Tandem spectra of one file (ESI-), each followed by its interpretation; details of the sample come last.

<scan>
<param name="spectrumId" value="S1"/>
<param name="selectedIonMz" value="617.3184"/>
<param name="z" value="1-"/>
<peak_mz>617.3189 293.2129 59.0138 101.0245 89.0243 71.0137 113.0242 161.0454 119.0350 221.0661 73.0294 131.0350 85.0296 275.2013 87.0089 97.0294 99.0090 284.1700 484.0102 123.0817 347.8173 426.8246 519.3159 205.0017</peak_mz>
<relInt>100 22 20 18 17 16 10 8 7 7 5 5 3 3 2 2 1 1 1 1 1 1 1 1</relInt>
<assignment>"C30H49O13- precursor" "C18H29O3-" "C2H3O2-" "C4H5O3-" "C3H5O3-" "C3H3O2-" "C5H5O3-" "C6H9O5-" "C4H7O4-" "C8H13O7-" "C3H5O2-" "C5H7O4-" "C4H5O2-" "C18H27O2-" "C3H3O3-" "C5H5O2-" "C4H3O3-" "" "" "C8H11O-" "" "" "C26H47O10- loss of C4H2O3" ""</assignment>
</scan>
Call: Ion C30H49O13-, likely [M-H]- of C30H50O13; structure open. Energy setting: 27.5.

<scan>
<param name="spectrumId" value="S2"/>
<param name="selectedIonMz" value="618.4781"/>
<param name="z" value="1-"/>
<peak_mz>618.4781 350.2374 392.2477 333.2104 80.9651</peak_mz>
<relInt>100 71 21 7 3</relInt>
<assignment>"C34H68NO6S- precursor" "C17H36NO4S-" "C19H38NO5S-" "C17H33O4S-" "HO3S-"</assignment>
</scan>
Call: Ion C34H68NO6S-, likely [M-H]- of C34H69NO6S; structure open. Class: Fatty Acyls. Energy setting: 27.5.
Structure candidates for C34H69NO6S [M-H]-, most likely first: Sulfobacin A, CC(C)CCCCCCCCCCCC(O)CC(=O)NC(CS(=O)(=O)O)C(O)CCCCCCCCCCCC(C)C (0.39); none of these (0.61)

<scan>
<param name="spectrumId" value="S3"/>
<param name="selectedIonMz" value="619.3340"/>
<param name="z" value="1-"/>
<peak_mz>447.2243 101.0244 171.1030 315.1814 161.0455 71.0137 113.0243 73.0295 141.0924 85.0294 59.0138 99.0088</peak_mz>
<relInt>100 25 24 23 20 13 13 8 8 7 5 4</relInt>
<assignment>"C21H35O10-" "C4H5O3-" "C9H15O3-" "C16H27O6-" "C6H9O5-" "C3H3O2-" "C5H5O3-" "C3H5O2-" "C8H13O2-" "C4H5O2-" "C2H3O2-" "C4H3O3-"</assignment>
</scan>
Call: Tentative composition C30H51O13-. Energy setting: 27.5.

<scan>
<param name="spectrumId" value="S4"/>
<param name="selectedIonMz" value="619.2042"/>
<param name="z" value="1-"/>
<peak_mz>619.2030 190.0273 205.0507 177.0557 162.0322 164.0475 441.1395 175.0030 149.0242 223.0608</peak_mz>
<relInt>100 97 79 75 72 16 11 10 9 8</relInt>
<assignment>"C30H35O14- precursor" "C10H6O4-•" "C11H9O4-" "C10H9O3-" "C9H6O3-•" "C9H8O3-•" "C20H25O11-" "" "C8H5O3-" "C11H11O5-"</assignment>
</scan>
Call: Ion C30H35O14-, likely [M-H]- of C30H36O14; structure open. Energy setting: 27.5.

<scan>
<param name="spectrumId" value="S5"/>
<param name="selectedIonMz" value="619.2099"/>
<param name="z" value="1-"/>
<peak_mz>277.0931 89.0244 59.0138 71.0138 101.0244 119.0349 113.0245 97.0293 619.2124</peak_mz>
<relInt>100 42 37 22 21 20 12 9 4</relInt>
<assignment>"C11H17O8-" "C3H5O3-" "C2H3O2-" "C3H3O2-" "C4H5O3-" "C4H7O4-" "C5H5O3-" "C5H5O2-" "C23H39O19- precursor"</assignment>
</scan>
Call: Composition C23H39O19-; not identified further. Energy setting: 27.5.

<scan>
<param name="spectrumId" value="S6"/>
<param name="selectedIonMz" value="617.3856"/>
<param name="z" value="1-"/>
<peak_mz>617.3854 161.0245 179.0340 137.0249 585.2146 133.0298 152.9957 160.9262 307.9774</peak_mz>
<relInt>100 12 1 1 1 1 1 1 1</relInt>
<assignment>"C39H53O6- precursor" "C9H5O3-" "" "C7H5O3-" "" "C8H5O2-" "" "" ""</assignment>
</scan>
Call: Ion C39H53O6-, likely [M-H]- of C39H54O6; structure open. Energy setting: 27.5.
Structure candidates for C39H54O6 [M-H]-, most likely first: 3-O-Caffeoyloleanolic acid, CC1(C)CCC2(C(=O)O)CCC3(C)C(=CCC4C5(C)CCC(OC(=O)C=Cc6ccc(O)c(O)c6)C(C)(C)C5CCC43C)C2C1 (0.12); 3beta-O-cis-caffeoylbetulinic acid, C=C(C)C1CCC2(C(=O)O)CCC3(C)C(CCC4C5(C)CCC(OC(=O)C=Cc6ccc(O)c(O)c6)C(C)(C)C5CCC43C)C12 (0.07); C=C(C)C1CCC2(C)CCC3(C)C(CCC4(O)C5(C)CCC(OC(=O)C=Cc6ccc(O)c(O)c6)C(C)(C)C5CC(=O)C34C)C12 (0.05); none of these (0.76)

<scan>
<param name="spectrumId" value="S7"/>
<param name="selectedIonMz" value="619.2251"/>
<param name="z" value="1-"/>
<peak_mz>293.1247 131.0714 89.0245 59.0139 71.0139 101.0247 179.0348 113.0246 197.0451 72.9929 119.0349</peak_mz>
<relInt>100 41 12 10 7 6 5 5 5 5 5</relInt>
<assignment>"C12H21O8-" "C6H11O3-" "C3H5O3-" "C2H3O2-" "C3H3O2-" "C4H5O3-" "C9H7O4-" "C5H5O3-" "C9H9O5-" "C2HO3-" "C4H7O4-"</assignment>
</scan>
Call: Composition C27H39O16-; not identified further. Energy setting: 27.5.

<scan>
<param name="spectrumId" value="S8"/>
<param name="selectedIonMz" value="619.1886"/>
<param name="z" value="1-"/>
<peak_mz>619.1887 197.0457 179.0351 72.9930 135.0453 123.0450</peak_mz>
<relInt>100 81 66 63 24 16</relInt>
<assignment>"C26H35O17- precursor" "C9H9O5-" "C9H7O4-" "C2HO3-" "C8H7O2-" "C7H7O2-"</assignment>
</scan>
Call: Tentative composition C26H35O17-. Energy setting: 27.5.

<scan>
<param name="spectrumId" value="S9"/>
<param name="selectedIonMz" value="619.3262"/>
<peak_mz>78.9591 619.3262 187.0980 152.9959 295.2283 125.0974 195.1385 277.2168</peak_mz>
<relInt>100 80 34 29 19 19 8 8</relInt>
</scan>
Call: Not annotated. Energy setting: 27.5.

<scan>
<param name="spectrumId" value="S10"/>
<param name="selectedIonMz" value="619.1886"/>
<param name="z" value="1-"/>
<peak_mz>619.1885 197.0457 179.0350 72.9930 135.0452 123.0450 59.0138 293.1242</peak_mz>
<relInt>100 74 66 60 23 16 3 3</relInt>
<assignment>"C26H35O17- precursor" "C9H9O5-" "C9H7O4-" "C2HO3-" "C8H7O2-" "C7H7O2-" "C2H3O2-" "C12H21O8-"</assignment>
</scan>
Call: Tentative composition C26H35O17-. Energy setting: 27.5.

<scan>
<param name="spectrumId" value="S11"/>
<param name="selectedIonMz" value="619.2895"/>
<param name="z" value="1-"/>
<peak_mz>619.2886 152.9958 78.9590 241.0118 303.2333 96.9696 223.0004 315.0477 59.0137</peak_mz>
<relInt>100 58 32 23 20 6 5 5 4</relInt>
<assignment>"C29H48O12P- precursor" "C3H6O5P-" "O3P-" "C6H10O8P-" "C20H31O2-" "H2O4P-" "" "C9H16O10P-" "C2H3O2-"</assignment>
</scan>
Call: Lipid: LPI 20:4 (C29H49O12P, [M-H]-). Energy setting: 27.5.

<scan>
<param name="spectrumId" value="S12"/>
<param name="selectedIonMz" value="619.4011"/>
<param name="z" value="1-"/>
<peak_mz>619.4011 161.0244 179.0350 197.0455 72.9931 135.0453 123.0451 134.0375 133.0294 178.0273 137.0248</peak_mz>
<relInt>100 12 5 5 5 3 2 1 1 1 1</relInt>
<assignment>"C39H55O6- precursor" "C9H5O3-" "C9H7O4-" "C9H9O5-" "C2HO3-" "C8H7O2-" "C7H7O2-" "" "C8H5O2-" "" "C7H5O3-"</assignment>
</scan>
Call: Ion C39H55O6-, likely [M-H]- of C39H56O6; structure open. Energy setting: 27.5.
Structure candidates for C39H56O6 [M-H]-, most likely first: CC1(C)CCC2(CO)CCC3(C)C(=CCC4C5(C)CCC(O)C(C)(COC(=O)C=Cc6ccc(O)c(O)c6)C5CCC43C)C2C1 (0.14); CC1(C)CCC2(CO)CCC3(C)C(=CCC4C5(C)CCC(OC(=O)C=Cc6ccc(O)c(O)c6)C(C)(CO)C5CCC43C)C2C1 (0.03); none of these (0.83)

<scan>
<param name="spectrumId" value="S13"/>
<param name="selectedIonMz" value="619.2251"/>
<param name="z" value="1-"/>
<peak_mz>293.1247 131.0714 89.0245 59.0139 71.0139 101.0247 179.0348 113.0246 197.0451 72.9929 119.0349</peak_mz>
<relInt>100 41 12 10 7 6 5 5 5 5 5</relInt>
<assignment>"C12H21O8-" "C6H11O3-" "C3H5O3-" "C2H3O2-" "C3H3O2-" "C4H5O3-" "C9H7O4-" "C5H5O3-" "C9H9O5-" "C2HO3-" "C4H7O4-"</assignment>
</scan>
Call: Composition C27H39O16-; not identified further. Energy setting: 27.5.

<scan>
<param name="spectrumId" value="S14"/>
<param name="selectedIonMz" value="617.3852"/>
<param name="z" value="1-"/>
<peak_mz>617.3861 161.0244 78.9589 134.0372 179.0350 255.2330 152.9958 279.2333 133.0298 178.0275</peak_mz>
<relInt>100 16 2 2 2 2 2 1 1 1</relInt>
<assignment>"C39H53O6- precursor" "C9H5O3-" "" "C8H6O2-•" "C9H7O4-" "C16H31O2-" "" "C18H31O2-" "C8H5O2-" ""</assignment>
</scan>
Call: Ion C39H53O6-, likely [M-H]- of C39H54O6; structure open. Class: Prenol lipids. Energy setting: 27.5.
Structure candidates for C39H54O6 [M-H]-, most likely first: 3-O-Caffeoyloleanolic acid, CC1(C)CCC2(C(=O)O)CCC3(C)C(=CCC4C5(C)CCC(OC(=O)C=Cc6ccc(O)c(O)c6)C(C)(C)C5CCC43C)C2C1 (0.12); 3beta-O-cis-caffeoylbetulinic acid, C=C(C)C1CCC2(C(=O)O)CCC3(C)C(CCC4C5(C)CCC(OC(=O)C=Cc6ccc(O)c(O)c6)C(C)(C)C5CCC43C)C12 (0.07); C=C(C)C1CCC2(C)CCC3(C)C(CCC4(O)C5(C)CCC(OC(=O)C=Cc6ccc(O)c(O)c6)C(C)(C)C5CC(=O)C34C)C12 (0.05); none of these (0.76)

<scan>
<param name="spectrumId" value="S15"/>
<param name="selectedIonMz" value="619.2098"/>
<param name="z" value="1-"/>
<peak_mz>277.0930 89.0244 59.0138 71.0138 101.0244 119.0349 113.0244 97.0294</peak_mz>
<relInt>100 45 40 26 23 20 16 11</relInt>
<assignment>"C11H17O8-" "C3H5O3-" "C2H3O2-" "C3H3O2-" "C4H5O3-" "C4H7O4-" "C5H5O3-" "C5H5O2-"</assignment>
</scan>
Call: Composition C23H39O19-; not identified further. Energy setting: 27.5.

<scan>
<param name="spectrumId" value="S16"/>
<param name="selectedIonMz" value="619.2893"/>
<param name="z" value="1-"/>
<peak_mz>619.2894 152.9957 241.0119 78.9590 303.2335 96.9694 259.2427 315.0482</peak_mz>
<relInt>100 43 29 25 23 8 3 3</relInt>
<assignment>"C29H48O12P- precursor" "C3H6O5P-" "C6H10O8P-" "O3P-" "C20H31O2-" "H2O4P-" "C19H31-" "C9H16O10P-"</assignment>
</scan>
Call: Level 3: LPI 20:4 | C29H49O12P | [M-H]-. Double-bond position and branching are not determined. Energy setting: 27.5.

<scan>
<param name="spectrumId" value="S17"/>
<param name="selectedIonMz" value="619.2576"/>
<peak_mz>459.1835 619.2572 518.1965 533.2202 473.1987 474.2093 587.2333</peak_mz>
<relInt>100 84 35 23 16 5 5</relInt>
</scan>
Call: Unassigned. Energy setting: 27.5.

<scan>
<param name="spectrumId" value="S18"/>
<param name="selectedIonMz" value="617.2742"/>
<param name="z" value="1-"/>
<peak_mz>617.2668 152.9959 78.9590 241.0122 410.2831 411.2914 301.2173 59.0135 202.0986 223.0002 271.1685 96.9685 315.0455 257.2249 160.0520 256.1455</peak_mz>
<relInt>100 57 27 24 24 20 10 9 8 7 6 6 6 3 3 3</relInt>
<assignment>"C29H46O12P- precursor" "C3H6O5P-" "O3P-" "C6H10O8P-" "C27H38O3-•" "C27H39O3-" "C20H29O2-" "C2H3O2-" "" "" "C11H28O5P-" "" "" "" "" ""</assignment>
</scan>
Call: [M-H]- of LPI 20:5, C29H47O12P (rule-based lipid annotation). Double-bond position and branching are not determined. Energy setting: 27.5.

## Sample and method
Study organism: Coptis chinensis
MS platform: Q Exactive
Title: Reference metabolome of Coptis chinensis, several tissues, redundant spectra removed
